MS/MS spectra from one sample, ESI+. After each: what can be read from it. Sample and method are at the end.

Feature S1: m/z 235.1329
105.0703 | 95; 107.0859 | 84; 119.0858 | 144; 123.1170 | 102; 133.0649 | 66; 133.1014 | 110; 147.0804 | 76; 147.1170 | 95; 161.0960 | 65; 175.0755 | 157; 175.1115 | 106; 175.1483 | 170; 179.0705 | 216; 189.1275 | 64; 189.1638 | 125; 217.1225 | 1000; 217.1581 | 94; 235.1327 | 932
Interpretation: Ion formula C14H19O3+; adduct and structure open. Estimated probability 1.00. Eluted at 10.1 min.
Fragment ions: 235.1327 = C14H19O3+ precursor; 217.1225 = C14H17O2+; 189.1275 = C13H17O+; 179.0705 = C10H11O3+; 175.1115 = C12H15O+; 175.0755 = C11H11O2+; 161.0960 = C11H13O+; 147.1170 = C11H15+; 147.0804 = C10H11O+; 133.0649 = C9H9O+; 123.1170 = C9H15+; 119.0858 = C9H11+; 107.0859 = C8H11+; 105.0703 = C8H9+

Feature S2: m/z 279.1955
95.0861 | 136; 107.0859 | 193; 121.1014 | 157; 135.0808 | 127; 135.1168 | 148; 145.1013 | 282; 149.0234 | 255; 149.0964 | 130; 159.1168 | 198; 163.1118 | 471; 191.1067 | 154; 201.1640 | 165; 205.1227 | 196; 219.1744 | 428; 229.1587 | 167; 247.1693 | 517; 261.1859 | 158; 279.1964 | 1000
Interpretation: Ion formula C17H27O3+; adduct and structure open. Estimated probability 1.00. Eluted at 10.2 min.
Fragment ions: 279.1964 = C17H27O3+ precursor; 261.1859 = C17H25O2+; 247.1693 = C16H23O2+; 229.1587 = C16H21O+; 219.1744 = C15H23O+; 205.1227 = C13H17O2+; 201.1640 = C15H21+; 191.1067 = C12H15O2+; 163.1118 = C11H15O+; 149.0964 = C10H13O+; 135.1168 = C10H15+; 135.0808 = C9H11O+; 121.1014 = C9H13+; 107.0859 = C8H11+; 95.0861 = C7H11+

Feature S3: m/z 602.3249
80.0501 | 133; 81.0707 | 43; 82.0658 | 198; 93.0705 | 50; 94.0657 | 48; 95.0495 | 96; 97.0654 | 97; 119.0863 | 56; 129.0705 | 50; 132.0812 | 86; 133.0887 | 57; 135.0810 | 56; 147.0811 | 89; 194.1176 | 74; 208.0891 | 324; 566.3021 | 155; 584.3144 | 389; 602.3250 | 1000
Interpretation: Level 4: C33H40FN7O3 | [M+H]+. Eluted at 10.2 min.
Fragment ions: 602.3250 = C33H41FN7O3+ precursor; 584.3144 = C33H39FN7O2+; 566.3021 = C33H38N6O3+•; 208.0891 = C10H11FN3O+; 132.0812 = C9H10N+; 97.0654 = C6H9O+; 95.0495 = C6H7O+; 82.0658 = C5H8N+; 81.0707 = C6H9+

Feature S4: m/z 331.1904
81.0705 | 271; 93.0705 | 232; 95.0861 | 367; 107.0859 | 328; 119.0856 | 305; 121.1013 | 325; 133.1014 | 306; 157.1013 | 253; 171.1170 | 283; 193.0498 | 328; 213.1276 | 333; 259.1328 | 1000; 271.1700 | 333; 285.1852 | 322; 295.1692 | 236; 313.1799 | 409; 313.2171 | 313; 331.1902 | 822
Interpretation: Ion formula C20H27O4+; adduct and structure open. Estimated probability 1.00. Eluted at 10.2 min.
Fragment ions: 331.1902 = C20H27O4+ precursor; 313.1799 = C20H25O3+; 295.1692 = C20H23O2+; 285.1852 = C19H25O2+; 271.1700 = C18H23O2+; 259.1328 = C16H19O3+; 213.1276 = C15H17O+; 193.0498 = C10H9O4+; 171.1170 = C13H15+; 121.1013 = C9H13+; 119.0856 = C9H11+; 107.0859 = C8H11+; 95.0861 = C7H11+; 93.0705 = C7H9+; 81.0705 = C6H9+

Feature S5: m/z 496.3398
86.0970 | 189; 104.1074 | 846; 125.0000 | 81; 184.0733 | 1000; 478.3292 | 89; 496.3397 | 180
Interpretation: Lipid: LPC 16:0 (C24H50NO7P, [M+H]+). Eluted at 10.2 min.
Fragment ions: 496.3397 = C24H51NO7P+ precursor; 478.3292 = C24H49NO6P+; 184.0733 = C5H15NO4P+; 125.0000 = C2H6O4P+; 104.1074 = C5H14NO+; 86.0970 = C5H12N+

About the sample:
Source given for the study: environmental samples
Acquired on: Q Exactive
Preparation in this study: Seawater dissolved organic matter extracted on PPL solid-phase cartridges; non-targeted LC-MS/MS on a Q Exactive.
Extract: PPL solid-phase extraction
Material: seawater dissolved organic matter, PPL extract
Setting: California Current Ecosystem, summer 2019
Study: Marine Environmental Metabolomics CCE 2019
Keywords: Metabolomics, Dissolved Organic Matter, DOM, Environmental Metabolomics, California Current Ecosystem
